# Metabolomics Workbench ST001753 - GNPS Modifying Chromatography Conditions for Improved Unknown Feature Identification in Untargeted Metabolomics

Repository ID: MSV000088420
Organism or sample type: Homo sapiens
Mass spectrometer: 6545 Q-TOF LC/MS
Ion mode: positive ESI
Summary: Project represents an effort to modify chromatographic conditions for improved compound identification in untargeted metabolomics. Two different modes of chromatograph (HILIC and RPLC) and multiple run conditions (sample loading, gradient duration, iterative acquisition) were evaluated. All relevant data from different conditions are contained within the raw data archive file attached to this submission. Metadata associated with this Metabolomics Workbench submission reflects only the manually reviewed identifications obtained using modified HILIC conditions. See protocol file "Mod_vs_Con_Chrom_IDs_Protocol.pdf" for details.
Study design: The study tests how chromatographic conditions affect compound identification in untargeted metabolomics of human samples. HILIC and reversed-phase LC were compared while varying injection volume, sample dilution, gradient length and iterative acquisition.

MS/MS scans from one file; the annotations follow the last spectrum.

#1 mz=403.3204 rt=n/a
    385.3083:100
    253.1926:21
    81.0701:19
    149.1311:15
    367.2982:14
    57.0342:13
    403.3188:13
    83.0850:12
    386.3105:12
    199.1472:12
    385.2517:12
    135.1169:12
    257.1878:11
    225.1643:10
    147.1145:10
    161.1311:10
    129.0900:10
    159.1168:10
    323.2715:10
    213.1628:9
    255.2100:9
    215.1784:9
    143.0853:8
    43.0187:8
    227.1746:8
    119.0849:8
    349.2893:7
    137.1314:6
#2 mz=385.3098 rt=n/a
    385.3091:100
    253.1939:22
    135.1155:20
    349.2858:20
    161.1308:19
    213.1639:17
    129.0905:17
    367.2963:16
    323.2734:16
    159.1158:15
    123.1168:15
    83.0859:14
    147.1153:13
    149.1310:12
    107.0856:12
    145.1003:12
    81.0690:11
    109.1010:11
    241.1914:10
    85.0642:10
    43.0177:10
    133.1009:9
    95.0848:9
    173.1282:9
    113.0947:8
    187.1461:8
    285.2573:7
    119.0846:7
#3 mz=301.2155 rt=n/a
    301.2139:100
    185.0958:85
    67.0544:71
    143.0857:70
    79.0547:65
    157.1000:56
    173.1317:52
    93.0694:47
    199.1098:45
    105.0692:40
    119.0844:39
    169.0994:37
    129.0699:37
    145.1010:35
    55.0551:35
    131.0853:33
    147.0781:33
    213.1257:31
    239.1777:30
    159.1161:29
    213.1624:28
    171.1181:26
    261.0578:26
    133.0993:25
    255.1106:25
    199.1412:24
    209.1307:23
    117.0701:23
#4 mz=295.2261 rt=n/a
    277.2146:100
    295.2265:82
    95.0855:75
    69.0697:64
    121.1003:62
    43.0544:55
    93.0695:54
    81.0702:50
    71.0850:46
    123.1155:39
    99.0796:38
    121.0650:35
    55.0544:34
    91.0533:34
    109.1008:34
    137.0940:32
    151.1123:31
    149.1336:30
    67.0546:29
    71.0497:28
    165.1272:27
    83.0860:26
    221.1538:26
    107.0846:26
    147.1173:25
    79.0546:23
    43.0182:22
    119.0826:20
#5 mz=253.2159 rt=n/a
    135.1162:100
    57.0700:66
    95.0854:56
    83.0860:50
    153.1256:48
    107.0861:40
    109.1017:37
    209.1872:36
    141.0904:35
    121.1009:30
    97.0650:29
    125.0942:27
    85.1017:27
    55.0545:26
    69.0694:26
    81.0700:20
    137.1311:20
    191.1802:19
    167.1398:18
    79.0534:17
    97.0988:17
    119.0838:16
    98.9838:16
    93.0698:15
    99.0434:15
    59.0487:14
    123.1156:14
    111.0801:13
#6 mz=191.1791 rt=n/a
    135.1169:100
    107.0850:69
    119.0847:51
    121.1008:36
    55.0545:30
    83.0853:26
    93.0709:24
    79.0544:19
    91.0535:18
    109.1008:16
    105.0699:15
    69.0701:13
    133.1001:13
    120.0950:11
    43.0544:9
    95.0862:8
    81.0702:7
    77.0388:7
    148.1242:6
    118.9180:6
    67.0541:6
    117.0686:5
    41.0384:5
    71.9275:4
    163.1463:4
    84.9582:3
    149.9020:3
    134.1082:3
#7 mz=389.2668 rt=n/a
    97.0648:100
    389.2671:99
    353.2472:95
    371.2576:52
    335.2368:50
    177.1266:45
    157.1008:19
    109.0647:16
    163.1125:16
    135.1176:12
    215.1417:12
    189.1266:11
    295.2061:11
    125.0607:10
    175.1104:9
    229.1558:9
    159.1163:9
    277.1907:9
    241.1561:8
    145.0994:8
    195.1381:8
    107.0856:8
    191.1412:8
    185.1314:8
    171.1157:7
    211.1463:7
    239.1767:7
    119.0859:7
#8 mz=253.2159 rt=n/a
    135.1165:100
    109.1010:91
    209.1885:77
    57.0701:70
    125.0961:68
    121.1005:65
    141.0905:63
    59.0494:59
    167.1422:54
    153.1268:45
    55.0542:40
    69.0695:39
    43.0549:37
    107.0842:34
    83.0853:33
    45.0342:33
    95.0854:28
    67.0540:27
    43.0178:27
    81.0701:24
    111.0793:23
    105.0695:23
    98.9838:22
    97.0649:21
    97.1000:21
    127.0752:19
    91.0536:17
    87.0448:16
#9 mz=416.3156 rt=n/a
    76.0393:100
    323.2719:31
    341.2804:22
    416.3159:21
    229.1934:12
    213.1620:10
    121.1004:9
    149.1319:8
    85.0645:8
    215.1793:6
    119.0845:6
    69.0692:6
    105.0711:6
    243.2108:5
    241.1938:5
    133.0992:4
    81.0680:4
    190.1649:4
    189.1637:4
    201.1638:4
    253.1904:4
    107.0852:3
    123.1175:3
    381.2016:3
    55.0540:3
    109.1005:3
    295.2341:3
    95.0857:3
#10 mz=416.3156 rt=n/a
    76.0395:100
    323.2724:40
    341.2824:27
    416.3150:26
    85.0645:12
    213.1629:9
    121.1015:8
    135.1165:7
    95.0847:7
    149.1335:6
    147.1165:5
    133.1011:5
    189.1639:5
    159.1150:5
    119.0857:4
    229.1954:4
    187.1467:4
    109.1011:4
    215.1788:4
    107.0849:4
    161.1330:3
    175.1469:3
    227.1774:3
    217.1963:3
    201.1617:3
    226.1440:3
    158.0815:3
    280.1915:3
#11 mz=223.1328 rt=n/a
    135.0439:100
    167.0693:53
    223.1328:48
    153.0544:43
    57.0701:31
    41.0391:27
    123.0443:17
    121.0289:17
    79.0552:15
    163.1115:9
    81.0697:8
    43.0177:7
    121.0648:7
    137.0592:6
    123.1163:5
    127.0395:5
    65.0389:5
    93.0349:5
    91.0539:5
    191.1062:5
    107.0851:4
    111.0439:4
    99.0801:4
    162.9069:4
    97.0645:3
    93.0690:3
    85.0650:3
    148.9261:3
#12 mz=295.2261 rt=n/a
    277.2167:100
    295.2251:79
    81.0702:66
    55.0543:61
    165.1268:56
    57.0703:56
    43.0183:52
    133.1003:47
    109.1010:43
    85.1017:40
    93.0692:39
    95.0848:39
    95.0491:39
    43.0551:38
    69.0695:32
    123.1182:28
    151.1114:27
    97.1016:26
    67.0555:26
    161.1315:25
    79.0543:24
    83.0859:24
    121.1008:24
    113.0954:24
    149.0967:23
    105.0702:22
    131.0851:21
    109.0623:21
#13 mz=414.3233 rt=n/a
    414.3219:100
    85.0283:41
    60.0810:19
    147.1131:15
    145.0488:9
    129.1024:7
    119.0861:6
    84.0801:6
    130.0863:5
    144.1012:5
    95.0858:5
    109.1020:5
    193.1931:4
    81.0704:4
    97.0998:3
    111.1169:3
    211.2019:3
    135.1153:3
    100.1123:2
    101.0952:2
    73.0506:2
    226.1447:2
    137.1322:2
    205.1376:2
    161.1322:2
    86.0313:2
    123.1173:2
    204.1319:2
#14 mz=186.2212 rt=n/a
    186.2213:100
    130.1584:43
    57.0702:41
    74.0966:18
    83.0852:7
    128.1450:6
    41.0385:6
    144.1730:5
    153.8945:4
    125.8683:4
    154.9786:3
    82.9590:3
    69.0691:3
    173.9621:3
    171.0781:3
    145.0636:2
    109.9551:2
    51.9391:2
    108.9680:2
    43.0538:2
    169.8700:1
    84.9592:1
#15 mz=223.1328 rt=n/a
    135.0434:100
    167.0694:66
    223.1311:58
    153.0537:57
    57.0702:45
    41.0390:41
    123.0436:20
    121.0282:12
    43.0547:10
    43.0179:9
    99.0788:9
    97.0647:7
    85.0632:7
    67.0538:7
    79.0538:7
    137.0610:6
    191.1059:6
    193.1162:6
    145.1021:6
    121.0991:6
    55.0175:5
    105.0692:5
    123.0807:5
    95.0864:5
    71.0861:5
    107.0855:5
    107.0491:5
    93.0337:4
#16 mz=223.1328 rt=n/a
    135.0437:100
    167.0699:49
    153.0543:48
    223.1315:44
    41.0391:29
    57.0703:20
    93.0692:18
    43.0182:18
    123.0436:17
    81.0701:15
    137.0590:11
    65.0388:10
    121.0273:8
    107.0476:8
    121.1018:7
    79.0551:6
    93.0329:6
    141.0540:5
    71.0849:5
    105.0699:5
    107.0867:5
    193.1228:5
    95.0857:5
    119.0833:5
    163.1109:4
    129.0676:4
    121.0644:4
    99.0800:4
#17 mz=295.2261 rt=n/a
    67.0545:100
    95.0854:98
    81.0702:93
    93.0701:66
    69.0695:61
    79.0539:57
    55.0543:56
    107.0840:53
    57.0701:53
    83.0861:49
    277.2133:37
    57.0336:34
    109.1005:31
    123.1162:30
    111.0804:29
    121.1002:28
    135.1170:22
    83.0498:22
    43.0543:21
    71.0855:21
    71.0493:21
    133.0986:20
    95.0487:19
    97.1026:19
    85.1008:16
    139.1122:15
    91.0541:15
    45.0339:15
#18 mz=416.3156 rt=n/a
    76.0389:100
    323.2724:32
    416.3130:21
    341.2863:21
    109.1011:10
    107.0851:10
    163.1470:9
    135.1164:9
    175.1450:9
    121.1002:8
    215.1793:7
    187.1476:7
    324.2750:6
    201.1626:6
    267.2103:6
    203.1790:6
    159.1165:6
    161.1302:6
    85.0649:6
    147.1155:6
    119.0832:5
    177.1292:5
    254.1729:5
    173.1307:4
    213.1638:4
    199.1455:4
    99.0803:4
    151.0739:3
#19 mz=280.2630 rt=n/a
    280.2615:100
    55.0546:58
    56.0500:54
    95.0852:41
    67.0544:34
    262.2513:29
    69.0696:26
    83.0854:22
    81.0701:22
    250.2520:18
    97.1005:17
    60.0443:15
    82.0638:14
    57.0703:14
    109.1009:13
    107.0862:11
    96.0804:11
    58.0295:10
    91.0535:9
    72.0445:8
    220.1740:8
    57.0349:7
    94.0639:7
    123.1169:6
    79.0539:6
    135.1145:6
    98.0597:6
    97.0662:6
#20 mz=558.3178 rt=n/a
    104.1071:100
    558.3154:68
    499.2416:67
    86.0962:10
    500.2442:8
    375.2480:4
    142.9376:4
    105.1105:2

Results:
1 (403.3204): Ion formula C26H43O3+; adduct and structure open. Estimated probability 1.00.
Peaks: m/z 57.0342 C3H5O+ | m/z 81.0701 C6H9+ | m/z 83.0850 C6H11+ | m/z 119.0849 C9H11+ | m/z 129.0900 C7H13O2+ | m/z 135.1169 C10H15+ | m/z 137.1314 C10H17+ | m/z 143.0853 C11H11+ | m/z 159.1168 C12H15+ | m/z 199.1472 C15H19+ | m/z 213.1628 C16H21+ loss of C10H22O3 | m/z 215.1784 C16H23+ loss of C10H20O3 | m/z 255.2100 C19H27+ loss of C7H16O3 | m/z 323.2715 C24H35+ loss of C2H8O3 | m/z 349.2893 C26H37+ loss of 3 H2O | m/z 367.2982 C26H39O+ loss of 2 H2O | m/z 385.3083 C26H41O2+ loss of H2O | m/z 403.3188 C26H43O3+ precursor
2 (385.3098): Ion formula C26H41O2+; adduct and structure open. Estimated probability 0.99.
Peaks: m/z 43.0177 C2H3O+ | m/z 81.0690 C6H9+ | m/z 83.0859 C6H11+ | m/z 85.0642 C5H9O+ | m/z 95.0848 C7H11+ | m/z 107.0856 C8H11+ | m/z 109.1010 C8H13+ | m/z 119.0846 C9H11+ | m/z 123.1168 C9H15+ | m/z 129.0905 C7H13O2+ | m/z 133.1009 C10H13+ | m/z 145.1003 C11H13+ | m/z 159.1158 C12H15+ | m/z 213.1639 C16H21+ loss of C10H20O2 | m/z 253.1939 C19H25+ loss of C7H16O2 | m/z 285.2573 C21H33+ loss of C5H8O2 | m/z 323.2734 C24H35+ loss of C2H6O2 | m/z 385.3091 C26H41O2+ precursor
3 (301.2155): Ion formula C20H29O2+; adduct and structure open. Estimated probability 1.00.
Peaks: m/z 67.0544 C5H7+ | m/z 79.0547 C6H7+ | m/z 93.0694 C7H9+ | m/z 105.0692 C8H9+ loss of C12H20O2 | m/z 117.0701 C9H9+ loss of C11H20O2 | m/z 119.0844 C9H11+ loss of C11H18O2 | m/z 129.0699 C10H9+ loss of C10H20O2 | m/z 131.0853 C10H11+ loss of C10H18O2 | m/z 143.0857 C11H11+ loss of C9H18O2 | m/z 145.1010 C11H13+ loss of C9H16O2 | m/z 157.1000 C12H13+ loss of C8H16O2 | m/z 159.1161 C12H15+ loss of C8H14O2 | m/z 173.1317 C13H17+ loss of C7H12O2 | m/z 185.0958 C13H13O+ loss of C7H16O | m/z 213.1624 C16H21+ loss of C4H8O2 | m/z 301.2139 C20H29O2+ precursor
4 (295.2261): Ion C18H31O3+, likely [M+H]+ of C18H30O3; structure open.
Peaks: m/z 43.0182 C2H3O+ | m/z 43.0544 C3H7+ | m/z 55.0544 C4H7+ | m/z 67.0546 C5H7+ | m/z 69.0697 C5H9+ | m/z 71.0497 C4H7O+ | m/z 71.0850 C5H11+ | m/z 79.0546 C6H7+ | m/z 81.0702 C6H9+ | m/z 83.0860 C6H11+ | m/z 91.0533 C7H7+ | m/z 93.0695 C7H9+ | m/z 95.0855 C7H11+ | m/z 99.0796 C6H11O+ loss of C12H20O2 | m/z 107.0846 C8H11+ loss of C10H20O3 | m/z 109.1008 C8H13+ loss of C10H18O3 | m/z 121.0650 C8H9O+ loss of C10H22O2 | m/z 121.1003 C9H13+ loss of C9H18O3 | m/z 123.1155 C9H15+ loss of C9H16O3 | m/z 147.1173 C11H15+ loss of C7H16O3 | m/z 151.1123 C10H15O+ loss of C8H16O2 | m/z 165.1272 C11H17O+ loss of C7H14O2 | m/z 221.1538 C14H21O2+ loss of C4H10O | m/z 277.2146 C18H29O2+ loss of H2O | m/z 295.2265 C18H31O3+ precursor
5 (253.2159): Ion formula C16H29O2+; adduct and structure open. Estimated probability 1.00.
Peaks: m/z 55.0545 C4H7+ loss of C12H22O2 | m/z 57.0700 C4H9+ loss of C12H20O2 | m/z 59.0487 C3H7O+ loss of C13H22O | m/z 69.0694 C5H9+ loss of C11H20O2 | m/z 79.0534 C6H7+ loss of C10H22O2 | m/z 81.0700 C6H9+ loss of C10H20O2 | m/z 83.0860 C6H11+ loss of C10H18O2 | m/z 85.1017 C6H13+ loss of C10H16O2 | m/z 93.0698 C7H9+ loss of C9H20O2 | m/z 95.0854 C7H11+ loss of C9H18O2 | m/z 97.0650 C6H9O+ loss of C10H20O | m/z 99.0434 C5H7O2+ loss of C11H22 | m/z 107.0861 C8H11+ loss of C8H18O2 | m/z 109.1017 C8H13+ loss of C8H16O2 | m/z 111.0801 C7H11O+ loss of C9H18O | m/z 121.1009 C9H13+ loss of C7H16O2 | m/z 123.1156 C9H15+ loss of C7H14O2 | m/z 135.1162 C10H15+ loss of C6H14O2 | m/z 141.0904 C8H13O2+ loss of C8H16
6 (191.1791): Ion formula C14H23+; adduct and structure open. Estimated probability 1.00.
Peaks: m/z 41.0384 C3H5+ loss of C11H18 | m/z 43.0544 C3H7+ loss of C11H16 | m/z 55.0545 C4H7+ loss of C10H16 | m/z 67.0541 C5H7+ loss of C9H16 | m/z 69.0701 C5H9+ loss of C9H14 | m/z 77.0388 C6H5+ loss of C8H18 | m/z 79.0544 C6H7+ loss of C8H16 | m/z 81.0702 C6H9+ loss of C8H14 | m/z 83.0853 C6H11+ loss of C8H12 | m/z 91.0535 C7H7+ loss of C7H16 | m/z 95.0862 C7H11+ loss of C7H12 | m/z 105.0699 C8H9+ loss of C6H14 | m/z 107.0850 C8H11+ loss of C6H12 | m/z 109.1008 C8H13+ loss of C6H10 | m/z 119.0847 C9H11+ loss of C5H12 | m/z 121.1008 C9H13+ loss of C5H10 | m/z 133.1001 C10H13+ loss of C4H10 | m/z 135.1169 C10H15+ loss of C4H8
7 (389.2668): Ion formula C24H37O4+; adduct and structure open. Class: Steroids and steroid derivatives. Estimated probability 1.00.
Peaks: m/z 97.0648 C6H9O+ | m/z 107.0856 C8H11+ | m/z 109.0647 C7H9O+ | m/z 119.0859 C9H11+ | m/z 157.1008 C12H13+ | m/z 159.1163 C12H15+ | m/z 171.1157 C13H15+ | m/z 175.1104 C12H15O+ | m/z 177.1266 C12H17O+ | m/z 185.1314 C14H17+ | m/z 189.1266 C13H17O+ | m/z 195.1381 C12H19O2+ loss of C12H18O2 | m/z 215.1417 C15H19O+ loss of C9H18O3 | m/z 295.2061 C21H27O+ loss of C3H10O3 | m/z 335.2368 C24H31O+ loss of 3 H2O | m/z 353.2472 C24H33O2+ loss of 2 H2O | m/z 371.2576 C24H35O3+ loss of H2O | m/z 389.2671 C24H37O4+ precursor
8 (253.2159): Ion formula C16H29O2+; adduct and structure open. Estimated probability 1.00.
Peaks: m/z 43.0178 C2H3O+ | m/z 43.0549 C3H7+ | m/z 45.0342 C2H5O+ | m/z 55.0542 C4H7+ loss of C12H22O2 | m/z 57.0701 C4H9+ loss of C12H20O2 | m/z 59.0494 C3H7O+ loss of C13H22O | m/z 67.0540 C5H7+ loss of C11H22O2 | m/z 69.0695 C5H9+ loss of C11H20O2 | m/z 81.0701 C6H9+ loss of C10H20O2 | m/z 83.0853 C6H11+ loss of C10H18O2 | m/z 87.0448 C4H7O2+ loss of C12H22 | m/z 91.0536 C7H7+ loss of C9H22O2 | m/z 95.0854 C7H11+ loss of C9H18O2 | m/z 97.0649 C6H9O+ loss of C10H20O | m/z 97.1000 C7H13+ loss of C9H16O2 | m/z 105.0695 C8H9+ loss of C8H20O2 | m/z 109.1010 C8H13+ loss of C8H16O2 | m/z 111.0793 C7H11O+ loss of C9H18O | m/z 121.1005 C9H13+ loss of C7H16O2 | m/z 125.0961 C8H13O+ loss of C8H16O | m/z 127.0752 C7H11O2+ loss of C9H18 | m/z 135.1165 C10H15+ loss of C6H14O2 | m/z 141.0905 C8H13O2+ loss of C8H16 | m/z 153.1268 C10H17O+ loss of C6H12O | m/z 167.1422 C11H19O+ loss of C5H10O | m/z 209.1885 C14H25O+ loss of C2H4O
9 (416.3156): Ion formula C26H42NO3+; adduct and structure open. Estimated probability 1.00.
Peaks: m/z 69.0692 C5H9+ | m/z 76.0393 C2H6NO2+ | m/z 85.0645 C5H9O+ | m/z 119.0845 C9H11+ | m/z 121.1004 C9H13+ | m/z 149.1319 C11H17+ | m/z 189.1637 C14H21+ | m/z 215.1793 C16H23+ | m/z 241.1938 C18H25+ loss of C8H17NO3 | m/z 243.2108 C18H27+ loss of C8H15NO3 | m/z 323.2719 C24H35+ loss of C2H7NO3 | m/z 416.3159 C26H42NO3+ precursor
10 (416.3156): Ion formula C26H42NO3+; adduct and structure open. Class: Steroids and steroid derivatives. Estimated probability 1.00.
Peaks: m/z 76.0395 C2H6NO2+ | m/z 85.0645 C5H9O+ | m/z 95.0847 C7H11+ | m/z 119.0857 C9H11+ | m/z 121.1015 C9H13+ | m/z 133.1011 C10H13+ | m/z 135.1165 C10H15+ | m/z 147.1165 C11H15+ | m/z 189.1639 C14H21+ | m/z 213.1629 C16H21+ | m/z 229.1954 C17H25+ loss of C9H17NO3 | m/z 323.2724 C24H35+ loss of C2H7NO3 | m/z 341.2824 C24H37O+ loss of C2H5NO2 | m/z 416.3150 C26H42NO3+ precursor
11 (223.1328): Ion formula C13H19O3+; adduct and structure open.
Peaks: m/z 41.0391 C3H5+ loss of C10H14O3 | m/z 43.0177 C2H3O+ loss of C11H16O2 | m/z 57.0701 C4H9+ loss of C9H10O3 | m/z 65.0389 C5H5+ loss of C8H14O3 | m/z 81.0697 C6H9+ loss of C7H10O3 | m/z 91.0539 C7H7+ loss of C6H12O3 | m/z 107.0851 C8H11+ loss of C5H8O3 | m/z 121.0289 C7H5O2+ loss of C6H14O | m/z 121.0648 C8H9O+ loss of C5H10O2 | m/z 123.0443 C7H7O2+ loss of C6H12O | m/z 123.1163 C9H15+ loss of C4H4O3 | m/z 127.0395 C6H7O3+ loss of C7H12 | m/z 135.0439 C8H7O2+ loss of C5H12O | m/z 137.0592 C8H9O2+ loss of C5H10O | m/z 153.0544 C8H9O3+ loss of C5H10 | m/z 163.1115 C11H15O+ loss of C2H4O2 | m/z 167.0693 C9H11O3+ loss of C4H8 | m/z 191.1062 C12H15O2+ loss of CH4O | m/z 223.1328 C13H19O3+ precursor
12 (295.2261): Ion C18H31O3+, likely [M+H]+ of C18H30O3; structure open.
Peaks: m/z 43.0183 C2H3O+ | m/z 43.0551 C3H7+ | m/z 55.0543 C4H7+ | m/z 57.0703 C4H9+ | m/z 69.0695 C5H9+ | m/z 79.0543 C6H7+ | m/z 81.0702 C6H9+ | m/z 83.0859 C6H11+ | m/z 85.1017 C6H13+ | m/z 93.0692 C7H9+ | m/z 95.0491 C6H7O+ | m/z 95.0848 C7H11+ | m/z 97.1016 C7H13+ loss of C11H18O3 | m/z 105.0702 C8H9+ loss of C10H22O3 | m/z 109.1010 C8H13+ loss of C10H18O3 | m/z 113.0954 C7H13O+ loss of C11H18O2 | m/z 121.1008 C9H13+ loss of C9H18O3 | m/z 131.0851 C10H11+ loss of C8H20O3 | m/z 133.1003 C10H13+ loss of C8H18O3 | m/z 149.0967 C10H13O+ loss of C8H18O2 | m/z 151.1114 C10H15O+ loss of C8H16O2 | m/z 161.1315 C12H17+ loss of C6H14O3 | m/z 165.1268 C11H17O+ loss of C7H14O2 | m/z 277.2167 C18H29O2+ loss of H2O | m/z 295.2251 C18H31O3+ precursor
13 (414.3233): Lipid: CAR 16:1;O (C23H43NO5, [M+H]+). Only the carbons, unsaturation and extra oxygens of the chain are known.
Peaks: m/z 60.0810 C3H10N+ | m/z 81.0704 C6H9+ | m/z 84.0801 C5H10N+ | m/z 85.0283 C4H5O2+ | m/z 95.0858 C7H11+ | m/z 100.1123 C6H14N+ | m/z 101.0952 C6H13O+ | m/z 111.1169 C8H15+ | m/z 119.0861 C9H11+ | m/z 123.1173 C9H15+ | m/z 130.0863 C6H12NO2+ | m/z 137.1322 C10H17+ | m/z 144.1012 C7H14NO2+ | m/z 145.0488 C6H9O4+ | m/z 161.1322 C12H17+ | m/z 414.3219 C23H44NO5+ precursor
14 (186.2212): Ion formula C12H28N+; adduct and structure open.
Peaks: m/z 41.0385 C3H5+ loss of C9H23N | m/z 57.0702 C4H9+ loss of C8H19N | m/z 69.0691 C5H9+ loss of C7H19N | m/z 74.0966 C4H12N+ loss of C8H16 | m/z 83.0852 C6H11+ loss of C6H17N | m/z 130.1584 C8H20N+ loss of C4H8 | m/z 186.2213 C12H28N+ precursor
15 (223.1328): Ion formula C13H19O3+; adduct and structure open. Estimated probability 0.99.
Peaks: m/z 41.0390 C3H5+ loss of C10H14O3 | m/z 43.0179 C2H3O+ loss of C11H16O2 | m/z 43.0547 C3H7+ loss of C10H12O3 | m/z 55.0175 C3H3O+ loss of C10H16O2 | m/z 57.0702 C4H9+ loss of C9H10O3 | m/z 67.0538 C5H7+ loss of C8H12O3 | m/z 71.0861 C5H11+ loss of C8H8O3 | m/z 79.0538 C6H7+ loss of C7H12O3 | m/z 93.0337 C6H5O+ loss of C7H14O2 | m/z 97.0647 C6H9O+ loss of C7H10O2 | m/z 105.0692 C8H9+ loss of C5H10O3 | m/z 107.0491 C7H7O+ loss of C6H12O2 | m/z 107.0855 C8H11+ loss of C5H8O3 | m/z 121.0282 C7H5O2+ loss of C6H14O | m/z 123.0436 C7H7O2+ loss of C6H12O | m/z 123.0807 C8H11O+ loss of C5H8O2 | m/z 135.0434 C8H7O2+ loss of C5H12O | m/z 153.0537 C8H9O3+ loss of C5H10 | m/z 167.0694 C9H11O3+ loss of C4H8 | m/z 191.1059 C12H15O2+ loss of CH4O | m/z 223.1311 C13H19O3+ precursor
16 (223.1328): Ion formula C13H19O3+; adduct and structure open. Estimated probability 0.99.
Peaks: m/z 41.0391 C3H5+ loss of C10H14O3 | m/z 43.0182 C2H3O+ loss of C11H16O2 | m/z 57.0703 C4H9+ loss of C9H10O3 | m/z 65.0388 C5H5+ loss of C8H14O3 | m/z 71.0849 C5H11+ loss of C8H8O3 | m/z 81.0701 C6H9+ loss of C7H10O3 | m/z 93.0329 C6H5O+ loss of C7H14O2 | m/z 93.0692 C7H9+ loss of C6H10O3 | m/z 95.0857 C7H11+ loss of C6H8O3 | m/z 105.0699 C8H9+ loss of C5H10O3 | m/z 121.0273 C7H5O2+ loss of C6H14O | m/z 121.1018 C9H13+ loss of C4H6O3 | m/z 123.0436 C7H7O2+ loss of C6H12O | m/z 135.0437 C8H7O2+ loss of C5H12O | m/z 137.0590 C8H9O2+ loss of C5H10O | m/z 141.0540 C7H9O3+ loss of C6H10 | m/z 153.0543 C8H9O3+ loss of C5H10 | m/z 163.1109 C11H15O+ loss of C2H4O2 | m/z 167.0699 C9H11O3+ loss of C4H8 | m/z 193.1228 C12H17O2+ loss of CH2O | m/z 223.1315 C13H19O3+ precursor
17 (295.2261): Ion formula C18H31O3+; adduct and structure open.
Peaks: m/z 43.0543 C3H7+ | m/z 45.0339 C2H5O+ | m/z 55.0543 C4H7+ | m/z 57.0336 C3H5O+ | m/z 57.0701 C4H9+ | m/z 67.0545 C5H7+ | m/z 69.0695 C5H9+ | m/z 71.0493 C4H7O+ | m/z 71.0855 C5H11+ | m/z 79.0539 C6H7+ | m/z 81.0702 C6H9+ | m/z 83.0498 C5H7O+ | m/z 83.0861 C6H11+ | m/z 85.1008 C6H13+ | m/z 91.0541 C7H7+ | m/z 93.0701 C7H9+ | m/z 95.0487 C6H7O+ | m/z 95.0854 C7H11+ | m/z 109.1005 C8H13+ loss of C10H18O3 | m/z 111.0804 C7H11O+ loss of C11H20O2 | m/z 121.1002 C9H13+ loss of C9H18O3 | m/z 123.1162 C9H15+ loss of C9H16O3 | m/z 135.1170 C10H15+ loss of C8H16O3 | m/z 139.1122 C9H15O+ loss of C9H16O2
18 (416.3156): Ion formula C26H42NO3+; adduct and structure open. Estimated probability 1.00.
Peaks: m/z 76.0389 C2H6NO2+ | m/z 85.0649 C5H9O+ | m/z 107.0851 C8H11+ | m/z 109.1011 C8H13+ | m/z 121.1002 C9H13+ | m/z 135.1164 C10H15+ | m/z 147.1155 C11H15+ | m/z 159.1165 C12H15+ | m/z 163.1470 C12H19+ | m/z 187.1476 C14H19+ | m/z 201.1626 C15H21+ | m/z 203.1790 C15H23+ | m/z 213.1638 C16H21+ | m/z 215.1793 C16H23+ | m/z 267.2103 C20H27+ loss of C6H15NO3 | m/z 323.2724 C24H35+ loss of C2H7NO3 | m/z 416.3130 C26H42NO3+ precursor
19 (280.2630): Ion formula C18H34NO+; adduct and structure open.
Peaks: m/z 55.0546 C4H7+ | m/z 56.0500 C3H6N+ | m/z 57.0703 C4H9+ | m/z 58.0295 C2H4NO+ | m/z 60.0443 C2H6NO+ | m/z 67.0544 C5H7+ | m/z 69.0696 C5H9+ | m/z 72.0445 C3H6NO+ | m/z 79.0539 C6H7+ | m/z 81.0701 C6H9+ loss of C12H25NO | m/z 83.0854 C6H11+ loss of C12H23NO | m/z 91.0535 C7H7+ loss of C11H27NO | m/z 95.0852 C7H11+ loss of C11H23NO | m/z 96.0804 C6H10N+ loss of C12H24O | m/z 97.1005 C7H13+ loss of C11H21NO | m/z 98.0597 C5H8NO+ loss of C13H26 | m/z 107.0862 C8H11+ loss of C10H23NO | m/z 109.1009 C8H13+ loss of C10H21NO | m/z 123.1169 C9H15+ loss of C9H19NO | m/z 250.2520 C17H32N+ loss of CH2O | m/z 262.2513 C18H32N+ loss of H2O | m/z 280.2615 C18H34NO+ precursor
20 (558.3178): Ion C26H50NNaO8P+, likely [M+Na]+ of C26H50NO8P; structure open. Estimated probability 0.97.
Peaks: m/z 86.0962 C5H12N+ | m/z 104.1071 C5H14NO+ | m/z 499.2416 C23H41NaO8P+ loss of C3H9N | m/z 558.3154 C26H50NNaO8P+ precursor
